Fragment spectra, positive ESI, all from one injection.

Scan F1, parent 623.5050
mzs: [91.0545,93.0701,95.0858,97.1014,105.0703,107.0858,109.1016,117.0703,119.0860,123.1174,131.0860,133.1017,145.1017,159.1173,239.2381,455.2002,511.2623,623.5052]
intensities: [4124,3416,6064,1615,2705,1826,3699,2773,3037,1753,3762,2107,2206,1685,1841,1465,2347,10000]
annotation: ["C7H7+","C7H9+","C7H11+","C7H13+","C8H9+","C8H11+","C8H13+","C9H9+","C9H11+","C9H15+","C10H11+","C10H13+","C11H13+","C12H15+","C16H31O+",null,null,"precursor"]
Result: Composition C41H67O4+; not identified further. Likely class: Glycerolipids. Eluted at 14.7 min.

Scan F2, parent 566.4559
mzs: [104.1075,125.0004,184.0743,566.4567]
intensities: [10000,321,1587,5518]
annotation: ["C5H14NO+",null,"C5H15NO4P+","precursor"]
Result: Composition C30H65NO6P+; not identified further. Eluted at 15.0 min.

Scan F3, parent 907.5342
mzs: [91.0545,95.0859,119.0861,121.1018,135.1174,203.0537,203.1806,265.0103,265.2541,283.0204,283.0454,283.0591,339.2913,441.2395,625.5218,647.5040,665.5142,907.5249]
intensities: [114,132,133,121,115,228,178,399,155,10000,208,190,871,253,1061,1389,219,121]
annotation: [null,null,null,null,null,null,null,null,null,"C6H13NaO9P+",null,null,"C21H39O3+",null,"C41H69O4+",null,null,"precursor"]
Result: Ion C47H81NaO13P+, likely [M+Na]+ of C47H81O13P; structure open. Eluted at 15.6 min.

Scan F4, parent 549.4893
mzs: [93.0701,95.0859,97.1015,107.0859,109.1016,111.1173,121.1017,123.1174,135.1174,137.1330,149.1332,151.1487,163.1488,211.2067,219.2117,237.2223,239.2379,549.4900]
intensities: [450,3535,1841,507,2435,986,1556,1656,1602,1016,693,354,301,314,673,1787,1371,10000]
annotation: ["C7H9+","C7H11+","C7H13+","C8H11+","C8H13+","C8H15+","C9H13+","C9H15+","C10H15+","C10H17+","C11H17+","C11H19+","C12H19+","C14H27O+","C16H27+","C16H29O+","C16H31O+","precursor"]
Result: Ion C35H65O4+, likely [M+H-H2O]+ of C35H66O5; structure open. Eluted at 14.9 min.

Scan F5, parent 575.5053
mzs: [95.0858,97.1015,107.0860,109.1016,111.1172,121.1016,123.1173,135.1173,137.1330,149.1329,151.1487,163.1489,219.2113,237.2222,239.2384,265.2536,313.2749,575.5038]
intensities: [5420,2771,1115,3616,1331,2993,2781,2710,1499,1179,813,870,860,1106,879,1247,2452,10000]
annotation: ["C7H11+","C7H13+","C8H11+","C8H13+","C8H15+","C9H13+","C9H15+","C10H15+","C10H17+","C11H17+","C11H19+","C12H19+","C16H27+","C16H29O+","C16H31O+","C18H33O+","C19H37O3+","precursor"]
Result: Composition C37H67O4+; not identified further. Likely class: Glycerolipids. Eluted at 15.8 min.

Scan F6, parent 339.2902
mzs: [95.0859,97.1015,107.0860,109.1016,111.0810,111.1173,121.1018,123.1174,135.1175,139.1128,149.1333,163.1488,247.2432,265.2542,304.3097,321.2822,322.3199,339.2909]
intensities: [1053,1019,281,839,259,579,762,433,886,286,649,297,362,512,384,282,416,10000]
annotation: ["C7H11+","C7H13+","C8H11+","C8H13+","C7H11O+","C8H15+","C9H13+","C9H15+","C10H15+","C9H15O+","C11H17+ (loss of C10H22O3)","C12H19+ (loss of C9H20O3)","C18H31+ (loss of C3H8O3)","C18H33O+ (loss of C3H6O2)",null,null,null,"precursor"]
Result: Composition C21H39O3+; not identified further. Eluted at 14.6 min.

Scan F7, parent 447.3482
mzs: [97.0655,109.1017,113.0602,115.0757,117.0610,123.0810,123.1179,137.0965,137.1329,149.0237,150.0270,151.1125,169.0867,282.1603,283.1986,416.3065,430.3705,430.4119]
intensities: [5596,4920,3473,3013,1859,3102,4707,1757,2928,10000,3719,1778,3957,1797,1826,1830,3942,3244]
annotation: ["C6H9O+","C8H13+","C6H9O2+","C6H11O2+",null,"C8H11O+","C9H15+","C9H13O+","C10H17+","C8H5O3+",null,"C10H15O+","C9H13O3+",null,null,null,null,null]
Result: Composition C28H47O4+; not identified further. Eluted at 15.5 min.

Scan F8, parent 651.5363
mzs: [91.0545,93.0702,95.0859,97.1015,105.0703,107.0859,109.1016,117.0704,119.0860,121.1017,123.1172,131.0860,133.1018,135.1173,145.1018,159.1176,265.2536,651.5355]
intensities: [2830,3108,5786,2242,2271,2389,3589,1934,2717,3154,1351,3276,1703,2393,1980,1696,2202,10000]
annotation: ["C7H7+","C7H9+","C7H11+","C7H13+","C8H9+","C8H11+","C8H13+","C9H9+","C9H11+","C9H13+","C9H15+","C10H11+","C10H13+","C10H15+","C11H13+","C12H15+","C18H33O+","precursor"]
Result: Ion C43H71O4+, likely [M+H-H2O]+ of C43H72O5; structure open. Likely class: Glycerolipids. Eluted at 15.5 min.

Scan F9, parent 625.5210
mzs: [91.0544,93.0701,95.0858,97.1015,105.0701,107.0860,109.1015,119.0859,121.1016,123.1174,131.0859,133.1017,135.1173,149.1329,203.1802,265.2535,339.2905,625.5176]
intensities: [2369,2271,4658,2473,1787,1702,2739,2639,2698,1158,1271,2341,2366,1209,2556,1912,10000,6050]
annotation: ["C7H7+","C7H9+","C7H11+","C7H13+","C8H9+","C8H11+","C8H13+","C9H11+","C9H13+","C9H15+","C10H11+","C10H13+","C10H15+","C11H17+","C15H23+","C18H33O+","C21H39O3+","precursor"]
Result: Ion C41H69O4+, likely [M+H-H2O]+ of C41H70O5; structure open. Likely class: Glycerolipids. Eluted at 15.7 min.

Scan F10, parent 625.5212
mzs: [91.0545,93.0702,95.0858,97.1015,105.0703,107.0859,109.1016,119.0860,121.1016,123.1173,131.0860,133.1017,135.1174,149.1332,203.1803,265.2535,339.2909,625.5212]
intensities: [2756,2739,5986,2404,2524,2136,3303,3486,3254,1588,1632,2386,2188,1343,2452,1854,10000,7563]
annotation: ["C7H7+","C7H9+","C7H11+","C7H13+","C8H9+","C8H11+","C8H13+","C9H11+","C9H13+","C9H15+","C10H11+","C10H13+","C10H15+","C11H17+","C15H23+","C18H33O+","C21H39O3+","precursor"]
Result: Composition C41H69O4+; not identified further. Eluted at 15.3 min.

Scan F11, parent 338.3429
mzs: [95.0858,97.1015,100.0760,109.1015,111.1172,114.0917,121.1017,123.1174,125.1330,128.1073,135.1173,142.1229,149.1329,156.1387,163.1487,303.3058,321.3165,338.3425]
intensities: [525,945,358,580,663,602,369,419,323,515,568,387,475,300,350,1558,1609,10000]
annotation: ["C7H11+","C7H13+","C5H10NO+","C8H13+","C8H15+","C6H12NO+","C9H13+","C9H15+","C9H17+","C7H14NO+","C10H15+","C8H16NO+ (loss of C14H28)","C11H17+ (loss of C11H27NO)","C9H18NO+ (loss of C13H26)","C12H19+ (loss of C10H25NO)","C22H39+ (loss of H2O + NH3)","C22H41O+ (loss of NH3)","precursor"]
Result: [M+H]+ of FA 22:1 amide, C22H43NO; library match, given at the level the spectrum supports. Eluted at 14.8 min.

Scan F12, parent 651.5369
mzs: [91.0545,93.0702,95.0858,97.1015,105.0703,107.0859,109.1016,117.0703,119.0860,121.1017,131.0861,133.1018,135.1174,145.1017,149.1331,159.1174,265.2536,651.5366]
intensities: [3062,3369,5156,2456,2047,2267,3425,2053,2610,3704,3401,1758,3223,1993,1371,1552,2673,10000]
annotation: ["C7H7+","C7H9+","C7H11+","C7H13+","C8H9+","C8H11+","C8H13+","C9H9+","C9H11+","C9H13+","C10H11+","C10H13+","C10H15+","C11H13+","C11H17+","C12H15+","C18H33O+","precursor"]
Result: Ion C43H71O4+, likely [M+H-H2O]+ of C43H72O5; structure open. Eluted at 15.6 min.

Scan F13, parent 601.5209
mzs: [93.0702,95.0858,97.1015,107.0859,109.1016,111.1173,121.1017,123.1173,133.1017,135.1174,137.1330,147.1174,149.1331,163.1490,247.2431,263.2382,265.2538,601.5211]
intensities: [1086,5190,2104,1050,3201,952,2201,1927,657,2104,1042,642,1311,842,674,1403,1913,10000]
annotation: ["C7H9+","C7H11+","C7H13+","C8H11+","C8H13+","C8H15+","C9H13+","C9H15+","C10H13+","C10H15+","C10H17+","C11H15+","C11H17+","C12H19+","C18H31+","C18H31O+","C18H33O+","precursor"]
Result: Ion C39H69O4+, likely [M+H-H2O]+ of C39H70O5; structure open. Eluted at 15.7 min.

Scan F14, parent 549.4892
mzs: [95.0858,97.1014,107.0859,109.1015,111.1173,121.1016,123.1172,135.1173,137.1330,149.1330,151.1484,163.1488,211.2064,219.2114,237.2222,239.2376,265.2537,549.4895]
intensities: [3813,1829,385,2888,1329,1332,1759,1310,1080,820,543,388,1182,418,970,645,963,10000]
annotation: ["C7H11+","C7H13+","C8H11+","C8H13+","C8H15+","C9H13+","C9H15+","C10H15+","C10H17+","C11H17+","C11H19+","C12H19+","C14H27O+","C16H27+","C16H29O+","C16H31O+","C18H33O+","precursor"]
Result: Ion C35H65O4+, likely [M+H-H2O]+ of C35H66O5; structure open. Eluted at 14.8 min.

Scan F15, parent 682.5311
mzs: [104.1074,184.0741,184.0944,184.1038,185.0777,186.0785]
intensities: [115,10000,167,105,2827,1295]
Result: No annotation. Eluted at 15.4 min.

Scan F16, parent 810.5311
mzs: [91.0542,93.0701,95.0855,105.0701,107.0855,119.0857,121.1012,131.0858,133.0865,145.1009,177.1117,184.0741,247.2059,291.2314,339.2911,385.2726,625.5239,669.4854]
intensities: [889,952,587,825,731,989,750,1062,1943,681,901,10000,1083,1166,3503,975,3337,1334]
annotation: ["C7H7+","C7H9+","C7H11+","C8H9+","C8H11+","C9H11+","C9H13+","C10H11+",null,"C11H13+",null,null,"C17H27O+",null,"C21H39O3+","C18H42O6P+",null,"C38H70O7P+ (loss of C6H7NO3)"]
Result: Level 3: PS 38:5 | C44H76NO10P | [M+H]+. Eluted at 15.7 min.

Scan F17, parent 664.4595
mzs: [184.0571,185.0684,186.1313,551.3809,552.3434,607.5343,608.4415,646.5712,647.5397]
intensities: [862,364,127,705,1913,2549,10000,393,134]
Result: No confident match or formula. Eluted at 15.8 min.

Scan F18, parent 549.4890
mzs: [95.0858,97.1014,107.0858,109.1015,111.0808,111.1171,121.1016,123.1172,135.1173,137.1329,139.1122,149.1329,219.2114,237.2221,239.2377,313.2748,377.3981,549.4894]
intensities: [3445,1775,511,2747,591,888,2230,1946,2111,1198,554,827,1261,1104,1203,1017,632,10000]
annotation: ["C7H11+","C7H13+","C8H11+","C8H13+","C7H11O+","C8H15+","C9H13+","C9H15+","C10H15+","C10H17+","C9H15O+","C11H17+","C16H27+","C16H29O+","C16H31O+","C19H37O3+",null,"precursor"]
Result: Ion C35H65O4+, likely [M+H-H2O]+ of C35H66O5; structure open. Likely class: Glycerolipids. Eluted at 15.2 min.

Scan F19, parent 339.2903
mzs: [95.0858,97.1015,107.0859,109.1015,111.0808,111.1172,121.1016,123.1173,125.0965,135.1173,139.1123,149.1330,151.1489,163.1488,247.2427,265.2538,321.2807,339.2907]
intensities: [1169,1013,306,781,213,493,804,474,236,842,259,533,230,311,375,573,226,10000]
annotation: ["C7H11+","C7H13+","C8H11+","C8H13+","C7H11O+","C8H15+","C9H13+","C9H15+","C8H13O+","C10H15+","C9H15O+","C11H17+ (loss of C10H22O3)","C11H19+ (loss of C10H20O3)","C12H19+ (loss of C9H20O3)","C18H31+ (loss of C3H8O3)","C18H33O+ (loss of C3H6O2)","C21H37O2+ (loss of H2O)","precursor"]
Result: Composition C21H39O3+; not identified further. Eluted at 15.7 min.

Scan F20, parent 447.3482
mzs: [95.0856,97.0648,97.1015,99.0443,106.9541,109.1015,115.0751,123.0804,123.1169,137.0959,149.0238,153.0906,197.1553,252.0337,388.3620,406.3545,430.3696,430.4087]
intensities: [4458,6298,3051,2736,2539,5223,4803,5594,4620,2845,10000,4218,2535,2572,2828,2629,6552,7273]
annotation: ["C7H11+","C6H9O+","C7H13+","C5H7O2+",null,"C8H13+","C6H11O2+","C8H11O+","C9H15+","C9H13O+","C8H5O3+","C9H13O2+","C12H21O2+",null,null,null,null,null]
Result: Composition C28H47O4+; not identified further. Eluted at 16.0 min.

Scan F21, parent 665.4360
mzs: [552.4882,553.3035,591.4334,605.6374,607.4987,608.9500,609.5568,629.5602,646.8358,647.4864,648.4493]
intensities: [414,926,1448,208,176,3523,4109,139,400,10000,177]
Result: Unknown. Eluted at 15.4 min.

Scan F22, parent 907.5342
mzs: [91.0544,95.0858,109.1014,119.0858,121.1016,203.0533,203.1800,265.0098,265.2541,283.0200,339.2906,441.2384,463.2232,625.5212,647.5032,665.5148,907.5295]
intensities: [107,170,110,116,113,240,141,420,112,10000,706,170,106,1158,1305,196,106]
annotation: [null,null,null,null,null,null,null,"C6H11NaO8P+",null,"C6H13NaO9P+","C21H39O3+",null,null,null,null,null,"precursor"]
Result: Ion C47H81NaO13P+, likely [M+Na]+ of C47H81O13P; structure open. Eluted at 15.4 min.

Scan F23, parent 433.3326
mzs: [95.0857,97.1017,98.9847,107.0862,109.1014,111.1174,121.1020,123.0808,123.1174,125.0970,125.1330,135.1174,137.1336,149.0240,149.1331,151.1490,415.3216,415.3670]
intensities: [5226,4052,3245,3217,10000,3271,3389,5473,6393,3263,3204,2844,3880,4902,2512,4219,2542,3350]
annotation: ["C7H11+","C7H13+",null,"C8H11+","C8H13+","C8H15+","C9H13+","C8H11O+","C9H15+","C8H13O+","C9H17+","C10H15+","C10H17+","C8H5O3+","C11H17+","C11H19+","C27H43O3+ (loss of H2O)",null]
Result: Composition C27H45O4+; not identified further. Eluted at 15.0 min.

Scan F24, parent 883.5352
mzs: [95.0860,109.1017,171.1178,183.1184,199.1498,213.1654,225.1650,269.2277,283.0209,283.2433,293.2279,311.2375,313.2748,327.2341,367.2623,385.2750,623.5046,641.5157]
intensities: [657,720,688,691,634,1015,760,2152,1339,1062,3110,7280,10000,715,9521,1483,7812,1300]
annotation: ["C7H11+","C8H13+","C13H15+","C14H15+","C15H19+","C16H21+","C17H21+","C20H29+",null,"C21H31+","C22H29+","C22H31O+","C19H37O3+","C22H31O2+","C18H40O5P+","C25H37O3+",null,null]
Result: [M+H]+ of PI 38:6, C47H79O13P. Eluted at 14.8 min.

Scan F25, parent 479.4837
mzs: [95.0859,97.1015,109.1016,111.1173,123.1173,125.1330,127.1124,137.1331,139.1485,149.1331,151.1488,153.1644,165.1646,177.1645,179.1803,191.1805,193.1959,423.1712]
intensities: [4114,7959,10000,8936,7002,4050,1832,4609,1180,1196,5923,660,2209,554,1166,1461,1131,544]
annotation: ["C7H11+","C7H13+","C8H13+","C8H15+","C9H15+","C9H17+","C8H15O+","C10H17+","C10H19+","C11H17+","C11H19+","C11H21+","C12H21+","C13H21+","C13H23+","C14H23+","C14H25+",null]
Result: The ion is best explained as C32H63O2+. Eluted at 15.6 min.

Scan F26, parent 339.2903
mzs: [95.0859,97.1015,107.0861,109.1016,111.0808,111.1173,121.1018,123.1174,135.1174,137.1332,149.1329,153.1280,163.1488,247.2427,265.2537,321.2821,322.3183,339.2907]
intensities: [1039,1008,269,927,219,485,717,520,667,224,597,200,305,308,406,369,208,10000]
annotation: ["C7H11+","C7H13+","C8H11+","C8H13+","C7H11O+","C8H15+","C9H13+","C9H15+","C10H15+","C10H17+","C11H17+ (loss of C10H22O3)","C10H17O+ (loss of C11H22O2)","C12H19+ (loss of C9H20O3)","C18H31+ (loss of C3H8O3)","C18H33O+ (loss of C3H6O2)",null,null,"precursor"]
Result: Composition C21H39O3+; not identified further. Eluted at 14.9 min.

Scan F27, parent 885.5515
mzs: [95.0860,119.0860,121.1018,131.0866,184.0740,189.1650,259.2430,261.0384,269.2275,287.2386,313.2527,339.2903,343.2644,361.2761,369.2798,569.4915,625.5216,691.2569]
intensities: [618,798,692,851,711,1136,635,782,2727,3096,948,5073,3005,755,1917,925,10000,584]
annotation: ["C7H11+","C9H11+","C9H13+","C10H11+",null,"C14H21+","C19H31+","C6H14O9P+","C20H29+","C20H31O+","C22H33O+","C21H39O3+","C23H35O2+","C23H37O3+","C25H37O2+",null,"C41H69O4+",null]
Result: Ion C47H82O13P+, likely [M+H]+ of C47H81O13P; structure open. Likely class: Glycerophospholipids. Eluted at 15.5 min.

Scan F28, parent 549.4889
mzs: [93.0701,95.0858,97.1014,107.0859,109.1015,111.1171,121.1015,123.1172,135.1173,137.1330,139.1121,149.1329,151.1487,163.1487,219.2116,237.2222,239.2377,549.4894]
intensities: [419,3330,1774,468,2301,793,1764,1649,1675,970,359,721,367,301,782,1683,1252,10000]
annotation: ["C7H9+","C7H11+","C7H13+","C8H11+","C8H13+","C8H15+","C9H13+","C9H15+","C10H15+","C10H17+","C9H15O+","C11H17+","C11H19+","C12H19+","C16H27+","C16H29O+","C16H31O+","precursor"]
Result: Ion C35H65O4+, likely [M+H-H2O]+ of C35H66O5; structure open. Likely class: Glycerolipids. Eluted at 15.1 min.

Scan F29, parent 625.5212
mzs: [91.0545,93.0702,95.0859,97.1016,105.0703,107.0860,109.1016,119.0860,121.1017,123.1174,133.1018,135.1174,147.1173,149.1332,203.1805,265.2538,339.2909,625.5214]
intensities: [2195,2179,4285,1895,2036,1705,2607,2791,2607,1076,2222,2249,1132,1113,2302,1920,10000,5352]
annotation: ["C7H7+","C7H9+","C7H11+","C7H13+","C8H9+","C8H11+","C8H13+","C9H11+","C9H13+","C9H15+","C10H13+","C10H15+","C11H15+","C11H17+","C15H23+","C18H33O+","C21H39O3+","precursor"]
Result: Composition C41H69O4+; not identified further. Eluted at 15.5 min.

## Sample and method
Sample origin: Homo sapiens
Mass spectrometer: LTQ Orbitrap Velos
Treatment: SARS-CoV-2 infection (USA-WA1/2020)
Material: cells
Strain: HEK293T-ACE2
Time: 24 h
Data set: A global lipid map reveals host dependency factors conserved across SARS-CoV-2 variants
